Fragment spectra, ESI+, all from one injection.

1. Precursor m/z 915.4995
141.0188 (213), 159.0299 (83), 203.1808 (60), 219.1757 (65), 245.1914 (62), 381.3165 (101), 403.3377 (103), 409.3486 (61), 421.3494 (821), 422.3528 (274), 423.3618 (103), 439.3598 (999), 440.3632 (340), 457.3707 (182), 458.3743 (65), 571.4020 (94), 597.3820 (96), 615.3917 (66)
C46H75O18+; most likely C46H74O18 as [M+H]+. No structure assigned. RT = 257 s.
Fragment ions: 141.0188 = C6H5O4+; 159.0299 = C6H7O5+; 203.1808 = C15H23+; 219.1757 = C15H23O+; 245.1914 = C17H25O+; 381.3165 = C27H41O+; 403.3377 = C30H43+; 409.3486 = C29H45O+; 421.3494 = C30H45O+; 423.3618 = C30H47O+; 439.3598 = C30H47O2+; 457.3707 = C30H49O3+; 571.4020 = C35H55O6+; 597.3820 = C36H53O7+; 615.3917 = C36H55O8+

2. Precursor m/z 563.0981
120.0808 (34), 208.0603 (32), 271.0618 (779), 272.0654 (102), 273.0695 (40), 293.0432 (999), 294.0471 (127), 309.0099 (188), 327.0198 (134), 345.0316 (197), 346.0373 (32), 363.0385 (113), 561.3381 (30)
Composition C30H20NaO10+; not identified further. Class: Isoflavonoids. RT = 262 s.
Fragment ions: 271.0618 = C15H11O5+; 293.0432 = C15H10NaO5+

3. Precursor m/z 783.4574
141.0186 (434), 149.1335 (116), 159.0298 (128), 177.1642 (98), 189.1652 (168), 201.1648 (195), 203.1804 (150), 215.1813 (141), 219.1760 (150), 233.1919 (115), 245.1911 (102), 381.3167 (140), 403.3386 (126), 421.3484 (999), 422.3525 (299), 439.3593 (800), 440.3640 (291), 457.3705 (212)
C41H67O14+; most likely C41H66O14 as [M+H]+. No structure assigned. RT = 270 s.
Fragment ions: 141.0186 = C6H5O4+; 149.1335 = C11H17+; 159.0298 = C6H7O5+; 177.1642 = C13H21+; 189.1652 = C14H21+; 201.1648 = C15H21+; 203.1804 = C15H23+; 219.1760 = C15H23O+; 233.1919 = C16H25O+; 245.1911 = C17H25O+; 381.3167 = C27H41O+; 403.3386 = C30H43+; 421.3484 = C30H45O+; 439.3593 = C30H47O2+; 457.3705 = C30H49O3+

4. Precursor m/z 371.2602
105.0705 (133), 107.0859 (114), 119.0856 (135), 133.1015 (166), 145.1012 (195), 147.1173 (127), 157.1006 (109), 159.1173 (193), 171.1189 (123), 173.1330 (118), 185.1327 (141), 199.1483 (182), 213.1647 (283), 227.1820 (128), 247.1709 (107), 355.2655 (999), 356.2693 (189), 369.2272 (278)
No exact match. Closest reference: Cygnocholic acid, CC(CCC(=O)O)C1CC(O)C2C3C(O)CC4CC(O)CCC4(C)C3CCC12C ([M+H-2H2O]+ 373.2737), shifted by -2.0157 (-H2). Ion formula C24H35O3+. The formula is firmer than the structure. RT = 274 s.
Fragment ions: 105.0705 = C8H9+; 107.0859 = C8H11+; 119.0856 = C9H11+; 133.1015 = C10H13+; 145.1012 = C11H13+; 147.1173 = C11H15+; 159.1173 = C12H15+; 173.1330 = C13H17+; 185.1327 = C14H17+; 199.1483 = C15H19+; 213.1647 = C16H21+; 247.1709 = C16H23O2+

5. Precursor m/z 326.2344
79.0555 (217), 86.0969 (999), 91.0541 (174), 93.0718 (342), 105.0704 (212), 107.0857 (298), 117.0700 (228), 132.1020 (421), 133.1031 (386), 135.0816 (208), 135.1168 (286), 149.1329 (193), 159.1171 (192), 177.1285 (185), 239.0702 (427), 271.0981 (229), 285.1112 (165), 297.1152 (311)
Composition C18H32NO4+; not identified further. RT = 286 s.
Fragment ions: 79.0555 = C6H7+; 86.0969 = C5H12N+; 91.0541 = C7H7+; 105.0704 = C8H9+; 107.0857 = C8H11+; 117.0700 = C9H9+; 132.1020 = C6H14NO2+; 135.0816 = C9H11O+; 135.1168 = C10H15+; 149.1329 = C11H17+; 159.1171 = C12H15+; 177.1285 = C12H17O+
Ranked candidates for C18H31NO4 [M+H]+: N-<9,10-dihydrojasmonoyl>-(S)-isoleucine, CCCCCC1C(=O)CCC1CC(=O)NC(C(=O)O)C(C)CC: 21%; other: 79%

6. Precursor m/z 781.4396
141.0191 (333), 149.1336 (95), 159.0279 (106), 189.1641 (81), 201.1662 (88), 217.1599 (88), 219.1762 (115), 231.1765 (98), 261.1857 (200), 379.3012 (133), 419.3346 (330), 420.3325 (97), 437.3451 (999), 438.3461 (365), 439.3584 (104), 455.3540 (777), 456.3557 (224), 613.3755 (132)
C41H65O14+; most likely C41H64O14 as [M+H]+. No structure assigned. RT = 294 s.
Fragment ions: 141.0191 = C6H5O4+; 149.1336 = C11H17+; 189.1641 = C14H21+; 217.1599 = C15H21O+; 261.1857 = C17H25O2+; 379.3012 = C27H39O+; 437.3451 = C30H45O2+; 439.3584 = C30H47O2+; 455.3540 = C30H47O3+; 613.3755 = C36H53O8+

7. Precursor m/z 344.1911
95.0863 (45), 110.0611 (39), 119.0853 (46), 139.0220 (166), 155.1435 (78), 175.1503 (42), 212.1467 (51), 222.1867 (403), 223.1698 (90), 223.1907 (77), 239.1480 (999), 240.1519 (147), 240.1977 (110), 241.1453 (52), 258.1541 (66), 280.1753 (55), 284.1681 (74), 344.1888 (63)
Ion formula probably C17H30NO4S+. RT = 302 s.
Fragment ions: 95.0863 = C7H11+; 119.0853 = C9H11+; 139.0220 = C7H7OS+; 155.1435 = C10H19O+; 212.1467 = C12H22NS+; 222.1867 = C14H24NO+; 223.1698 = C14H23O2+; 239.1480 = C14H23OS+; 240.1977 = C14H26NO2+; 241.1453 = C13H21O4+; 258.1541 = C13H24NO2S+ loss of C4H6O2; 284.1681 = C15H26NO2S+ loss of C2H4O2; 344.1888 = C17H30NO4S+ (precursor)

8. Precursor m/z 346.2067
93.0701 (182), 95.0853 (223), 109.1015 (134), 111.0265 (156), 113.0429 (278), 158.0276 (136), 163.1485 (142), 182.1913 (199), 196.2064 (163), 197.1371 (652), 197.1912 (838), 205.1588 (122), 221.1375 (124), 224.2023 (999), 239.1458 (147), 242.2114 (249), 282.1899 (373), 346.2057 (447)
Ion formula probably C17H32NO4S+. RT = 307 s.
Fragment ions: 93.0701 = C7H9+; 95.0853 = C7H11+; 109.1015 = C8H13+; 111.0265 = C6H7S+; 113.0429 = C6H9S+; 158.0276 = C6H8NO2S+; 163.1485 = C12H19+; 182.1913 = C12H24N+; 196.2064 = C13H26N+; 197.1371 = C12H21S+; 197.1912 = C13H25O+; 205.1588 = C14H21O+; 224.2023 = C14H26NO+; 242.2114 = C14H28NO2+; 282.1899 = C16H28NOS+ loss of CH2O2 + H2O; 346.2057 = C17H32NO4S+ (precursor)

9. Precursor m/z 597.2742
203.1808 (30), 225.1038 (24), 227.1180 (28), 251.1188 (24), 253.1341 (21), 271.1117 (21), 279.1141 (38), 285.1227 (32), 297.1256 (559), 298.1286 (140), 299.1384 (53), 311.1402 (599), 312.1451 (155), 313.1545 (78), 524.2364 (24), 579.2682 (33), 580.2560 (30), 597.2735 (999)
C34H37N4O6+; most likely C34H36N4O6 as [M+H]+. No structure assigned. Class: Tetrapyrroles and derivatives. RT = 346 s.
Fragment ions: 203.1808 = C15H23+; 227.1180 = C14H15N2O+; 279.1141 = C17H15N2O2+; 297.1256 = C17H17N2O3+; 311.1402 = C18H19N2O3+; 313.1545 = C18H21N2O3+; 597.2735 = C34H37N4O6+ (precursor)
Ranked candidates for C34H36N4O6 [M+H]+: C=CC1=C(C)C(C=c2[nH]c(=Cc3[nH]c(C=C4NC(=O)C(C)=C4C=C)c(C)c3CCC(=O)O)c(CCC(=O)OC)c2C)=NC1=O (in silico): 5%; C=CC1=C(C)C(C=c2[nH]c(=Cc3[nH]c(C=C4NC(=O)C(C)=C4C=C)c(C)c3CCC(=O)OC)c(CCC(=O)O)c2C)=NC1=O (in silico): 5%; other: 90%

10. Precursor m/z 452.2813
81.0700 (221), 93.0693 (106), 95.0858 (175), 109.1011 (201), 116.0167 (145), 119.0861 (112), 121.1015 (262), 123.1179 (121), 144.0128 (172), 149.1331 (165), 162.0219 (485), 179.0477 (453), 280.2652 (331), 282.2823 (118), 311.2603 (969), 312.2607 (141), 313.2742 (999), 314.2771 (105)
Lipid: LPE 16:1 (C21H42NO7P, [M+H]+). RT = 379 s.
Fragment ions: 81.0700 = C6H9+; 93.0693 = C7H9+; 95.0858 = C7H11+; 109.1011 = C8H13+; 119.0861 = C9H11+; 121.1015 = C9H13+; 123.1179 = C9H15+; 149.1331 = C11H17+; 179.0477 = C6H12O4P+; 280.2652 = C18H34NO+; 311.2603 = C19H35O3+; 313.2742 = C19H37O3+

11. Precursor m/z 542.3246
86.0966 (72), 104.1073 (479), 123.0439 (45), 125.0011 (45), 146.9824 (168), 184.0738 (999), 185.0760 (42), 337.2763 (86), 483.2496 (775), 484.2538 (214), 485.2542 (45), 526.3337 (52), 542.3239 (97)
Composition C26H50NNaO7P+; not identified further. Class: Glycerophospholipids. RT = 379 s.
Fragment ions: 86.0966 = C5H12N+; 104.1073 = C5H14NO+; 123.0439 = C7H7O2+; 146.9824 = C2H5NaO4P+; 337.2763 = C21H37O3+; 483.2496 = C23H41NaO7P+ loss of C3H9N; 542.3239 = C26H50NNaO7P+ (precursor)

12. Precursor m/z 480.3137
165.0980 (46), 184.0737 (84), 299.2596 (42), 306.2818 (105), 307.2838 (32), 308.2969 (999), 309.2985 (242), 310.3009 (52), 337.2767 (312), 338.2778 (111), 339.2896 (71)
Composition C23H47NO7P+; not identified further. Class: Glycerophospholipids. RT = 387 s.
Fragment ions: 184.0737 = C5H15NO4P+; 299.2596 = C18H35O3+; 308.2969 = C20H38NO+; 339.2896 = C21H39O3+

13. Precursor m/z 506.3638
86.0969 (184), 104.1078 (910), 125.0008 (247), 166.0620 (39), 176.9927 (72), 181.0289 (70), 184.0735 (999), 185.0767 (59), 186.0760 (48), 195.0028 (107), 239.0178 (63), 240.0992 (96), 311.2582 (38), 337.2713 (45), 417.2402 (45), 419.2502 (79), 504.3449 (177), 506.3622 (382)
[M+H]+ of LPC O-18:2, C26H52NO6P. RT = 390 s.
Fragment ions: 86.0969 = C5H12N+; 104.1078 = C5H14NO+; 125.0008 = C2H6O4P+; 184.0735 = C5H15NO4P+; 506.3622 = C26H53NO6P+ (precursor)

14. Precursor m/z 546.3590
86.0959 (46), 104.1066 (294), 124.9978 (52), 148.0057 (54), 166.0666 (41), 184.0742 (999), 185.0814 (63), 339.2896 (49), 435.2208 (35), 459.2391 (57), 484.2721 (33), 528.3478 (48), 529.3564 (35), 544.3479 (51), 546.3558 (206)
LPC 20:3, C28H52NO7P, [M+H]+; lysophosphatidylcholine by its class-specific fragments. RT = 394 s.
Fragment ions: 86.0959 = C5H12N+; 104.1066 = C5H14NO+; 166.0666 = C12H8N+; 184.0742 = C5H15NO4P+; 185.0814 = C9H13O4+; 339.2896 = C21H39O3+; 528.3478 = C28H51NO6P+ loss of H2O; 546.3558 = C28H53NO7P+ (precursor)

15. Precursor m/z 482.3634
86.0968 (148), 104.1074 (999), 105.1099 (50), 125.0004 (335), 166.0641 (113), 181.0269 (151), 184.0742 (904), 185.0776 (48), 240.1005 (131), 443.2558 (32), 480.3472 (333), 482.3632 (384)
Tentative: LPC O-16:0 (C24H52NO6P, [M+H]+). Branching and the place of the chain on the backbone are not determined. RT = 405 s.
Fragment ions: 86.0968 = C5H12N+; 104.1074 = C5H14NO+; 125.0004 = C2H6O4P+; 166.0641 = C5H13NO3P+; 184.0742 = C5H15NO4P+; 482.3632 = C24H53NO6P+ (precursor)

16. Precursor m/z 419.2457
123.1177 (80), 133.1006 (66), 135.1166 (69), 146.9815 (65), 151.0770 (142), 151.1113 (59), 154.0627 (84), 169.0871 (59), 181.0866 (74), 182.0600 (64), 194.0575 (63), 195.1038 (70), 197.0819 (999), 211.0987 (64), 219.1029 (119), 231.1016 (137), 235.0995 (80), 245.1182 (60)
Composition C24H35O6+; not identified further. RT = 407 s.
Fragment ions: 123.1177 = C9H15+; 135.1166 = C10H15+; 169.0871 = C9H13O3+; 181.0866 = C10H13O3+; 197.0819 = C10H13O4+; 219.1029 = C13H15O3+; 231.1016 = C14H15O3+; 245.1182 = C15H17O3+

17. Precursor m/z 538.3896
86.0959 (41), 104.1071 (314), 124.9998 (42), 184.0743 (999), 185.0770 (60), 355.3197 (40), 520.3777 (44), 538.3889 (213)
Fragments are those of a lysophosphatidylcholine. Mass fits LPC 19:0, C27H56NO7P, as [M+H]+. RT = 455 s.
Fragment ions: 86.0959 = C5H12N+; 104.1071 = C5H14NO+; 124.9998 = C2H6O4P+; 184.0743 = C5H15NO4P+; 520.3777 = C27H55NO6P+ loss of H2O; 538.3889 = C27H57NO7P+ (precursor)

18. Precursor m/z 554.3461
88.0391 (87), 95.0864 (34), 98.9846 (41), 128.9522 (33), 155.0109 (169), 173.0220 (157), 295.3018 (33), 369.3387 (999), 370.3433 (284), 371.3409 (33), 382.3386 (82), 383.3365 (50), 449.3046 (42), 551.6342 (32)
Composition C26H53NO9P+; not identified further. Class: Glycerophospholipids. RT = 462 s.
Fragment ions: 88.0391 = C3H6NO2+; 98.9846 = H4O4P+; 155.0109 = C3H8O5P+; 173.0220 = C3H10O6P+; 369.3387 = C23H45O3+; 449.3046 = C23H46O6P+

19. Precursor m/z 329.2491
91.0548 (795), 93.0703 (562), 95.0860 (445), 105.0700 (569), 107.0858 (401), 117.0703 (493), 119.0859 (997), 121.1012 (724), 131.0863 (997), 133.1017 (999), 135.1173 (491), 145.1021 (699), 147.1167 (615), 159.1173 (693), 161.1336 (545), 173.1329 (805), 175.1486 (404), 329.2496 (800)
[M+H]+ of FA 22:6, C22H32O2; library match, given at the level the spectrum supports. Double-bond position and branching are not determined. RT = 466 s.
Fragment ions: 91.0548 = C7H7+; 93.0703 = C7H9+; 95.0860 = C7H11+; 105.0700 = C8H9+; 107.0858 = C8H11+; 117.0703 = C9H9+; 119.0859 = C9H11+; 121.1012 = C9H13+; 131.0863 = C10H11+; 133.1017 = C10H13+; 135.1173 = C10H15+; 145.1021 = C11H13+; 147.1167 = C11H15+; 159.1173 = C12H15+; 161.1336 = C12H17+; 173.1329 = C13H17+; 175.1486 = C13H19+; 329.2496 = C22H33O2+ (precursor)

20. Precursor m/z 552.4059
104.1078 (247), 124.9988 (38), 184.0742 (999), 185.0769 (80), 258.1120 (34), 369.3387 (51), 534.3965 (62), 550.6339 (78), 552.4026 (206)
Level 3: LPC 20:0 | C28H58NO7P | [M+H]+. The spectrum gives chain length, not branching or attachment site. RT = 479 s.
Fragment ions: 104.1078 = C5H14NO+; 184.0742 = C5H15NO4P+; 369.3387 = C23H45O3+; 552.4026 = C28H59NO7P+ (precursor)

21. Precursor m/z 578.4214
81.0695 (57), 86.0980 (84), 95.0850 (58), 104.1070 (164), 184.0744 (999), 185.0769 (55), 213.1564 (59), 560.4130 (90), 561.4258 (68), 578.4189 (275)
Lipid: LPC 22:1 (C30H60NO7P, [M+H]+). RT = 487 s.
Fragment ions: 81.0695 = C6H9+; 95.0850 = C7H11+; 104.1070 = C5H14NO+; 184.0744 = C5H15NO4P+; 578.4189 = C30H61NO7P+ (precursor)

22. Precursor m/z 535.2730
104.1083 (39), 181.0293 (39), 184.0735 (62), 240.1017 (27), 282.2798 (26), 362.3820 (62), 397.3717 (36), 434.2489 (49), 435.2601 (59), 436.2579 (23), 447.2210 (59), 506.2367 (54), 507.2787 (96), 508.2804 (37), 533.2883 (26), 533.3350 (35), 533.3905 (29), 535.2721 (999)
Not annotated. RT = 500 s

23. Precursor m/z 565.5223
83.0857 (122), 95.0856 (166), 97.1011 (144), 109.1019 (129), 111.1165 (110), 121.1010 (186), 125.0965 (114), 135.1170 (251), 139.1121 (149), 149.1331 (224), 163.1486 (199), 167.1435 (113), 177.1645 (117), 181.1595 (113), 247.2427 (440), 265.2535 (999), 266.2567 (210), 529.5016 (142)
Composition C36H69O4+; not identified further. Class: Fatty Acyls. RT = 501 s.
Fragment ions: 83.0857 = C6H11+; 95.0856 = C7H11+; 97.1011 = C7H13+; 109.1019 = C8H13+; 111.1165 = C8H15+; 121.1010 = C9H13+; 125.0965 = C8H13O+; 135.1170 = C10H15+; 139.1121 = C9H15O+; 149.1331 = C11H17+; 163.1486 = C12H19+; 167.1435 = C11H19O+; 177.1645 = C13H21+; 181.1595 = C12H21O+; 247.2427 = C18H31+; 265.2535 = C18H33O+; 529.5016 = C36H65O2+ loss of 2 H2O

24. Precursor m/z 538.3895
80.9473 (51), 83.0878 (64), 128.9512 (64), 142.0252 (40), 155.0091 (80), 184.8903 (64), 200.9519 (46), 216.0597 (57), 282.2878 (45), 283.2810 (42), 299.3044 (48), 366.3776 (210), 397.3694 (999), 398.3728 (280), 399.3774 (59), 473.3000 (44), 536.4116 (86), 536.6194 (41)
Fragments are those of a lysophosphatidylethanolamine. Mass fits LPE 22:0, C27H56NO7P, as [M+H]+. RT = 503 s.
Fragment ions: 397.3694 = C25H49O3+

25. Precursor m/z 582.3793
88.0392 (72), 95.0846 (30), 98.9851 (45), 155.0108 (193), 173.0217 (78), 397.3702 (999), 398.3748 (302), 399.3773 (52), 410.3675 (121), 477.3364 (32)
Composition C28H57NO9P+; not identified further. Class: Glycerophospholipids. RT = 513 s.
Fragment ions: 88.0392 = C3H6NO2+; 98.9851 = H4O4P+; 155.0108 = C3H8O5P+; 173.0217 = C3H10O6P+; 397.3702 = C25H49O3+

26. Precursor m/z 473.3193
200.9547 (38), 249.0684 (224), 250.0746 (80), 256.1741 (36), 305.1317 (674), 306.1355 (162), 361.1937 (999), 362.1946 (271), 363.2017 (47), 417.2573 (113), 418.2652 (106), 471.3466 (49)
C29H46O3P+; most likely C29H45O3P as [M+H]+. No structure assigned. Class: Benzene and substituted derivatives. RT = 543 s.
Fragment ions: 249.0684 = C13H14O3P+; 305.1317 = C17H22O3P+; 361.1937 = C21H30O3P+; 417.2573 = C25H38O3P+ loss of C4H8; 418.2652 = C25H39O3P+•
Ranked candidates for C29H45O3P [M+H]+: CC(C)(C)c1ccc(OP(C)(=O)Oc2ccc(C(C)(C)C)cc2C(C)(C)C)c(C(C)(C)C)c1: 25%; bis(2,4-ditert-butylphenyl) methyl phosphite, COP(Oc1ccc(C(C)(C)C)cc1C(C)(C)C)Oc1ccc(C(C)(C)C)cc1C(C)(C)C: 14%; Cc1cc(C(C)(C)C)c(OP(O)Oc2ccc(C(C)(C)C)cc2C(C)(C)C)c(C(C)(C)C)c1: 11%; other: 50%

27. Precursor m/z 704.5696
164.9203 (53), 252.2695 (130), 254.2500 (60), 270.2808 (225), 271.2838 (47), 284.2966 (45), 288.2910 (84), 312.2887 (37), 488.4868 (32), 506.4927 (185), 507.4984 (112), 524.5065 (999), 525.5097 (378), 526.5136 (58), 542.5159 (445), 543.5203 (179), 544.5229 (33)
C39H78NO9+; most likely C39H77NO9 as [M+H]+. No structure assigned. Class: Sphingolipids. RT = 546 s.
Fragment ions: 252.2695 = C17H34N+; 270.2808 = C17H36NO+; 284.2966 = C18H38NO+; 288.2910 = C17H38NO2+; 506.4927 = C33H64NO2+; 524.5065 = C33H66NO3+; 542.5159 = C33H68NO4+

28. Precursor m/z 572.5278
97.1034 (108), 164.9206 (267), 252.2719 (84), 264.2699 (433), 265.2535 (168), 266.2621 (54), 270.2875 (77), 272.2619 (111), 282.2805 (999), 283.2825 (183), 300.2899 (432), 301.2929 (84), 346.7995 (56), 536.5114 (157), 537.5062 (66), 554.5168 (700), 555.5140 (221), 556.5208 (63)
C34H70NO5+; most likely C34H69NO5 as [M+H]+. No structure assigned. RT = 551 s.
Fragment ions: 264.2699 = C18H34N+; 265.2535 = C18H33O+; 282.2805 = C18H36NO+; 300.2899 = C18H38NO2+; 554.5168 = C34H68NO4+ loss of H2O

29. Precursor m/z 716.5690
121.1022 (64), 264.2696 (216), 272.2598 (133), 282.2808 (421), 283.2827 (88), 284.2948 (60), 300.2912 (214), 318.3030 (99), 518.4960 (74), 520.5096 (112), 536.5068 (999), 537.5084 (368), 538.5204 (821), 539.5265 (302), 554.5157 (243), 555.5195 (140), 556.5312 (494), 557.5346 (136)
C40H78NO9+; most likely C40H77NO9 as [M+H]+. No structure assigned. Class: Sphingolipids. RT = 561 s.
Fragment ions: 121.1022 = C9H13+; 264.2696 = C18H34N+; 272.2598 = C16H34NO2+; 282.2808 = C18H36NO+; 284.2948 = C18H38NO+; 300.2912 = C18H38NO2+; 518.4960 = C34H64NO2+; 520.5096 = C34H66NO2+; 536.5068 = C34H66NO3+; 538.5204 = C34H68NO3+; 554.5157 = C34H68NO4+; 556.5312 = C34H70NO4+

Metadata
Source: Mus musculus
Mass spectrometer: maXis
This injection: method: C18 reverse phase, positive ESI, Bruker maXis Impact; extract: 50% methanol; time: day 15; treatment: Salmonella infection; sex: male; material: feces; health: unhealthy (Salmonella infected)
Title: SEED - Mouse Fecal Samples
Keywords: mouse, fecal, CMI, SEED
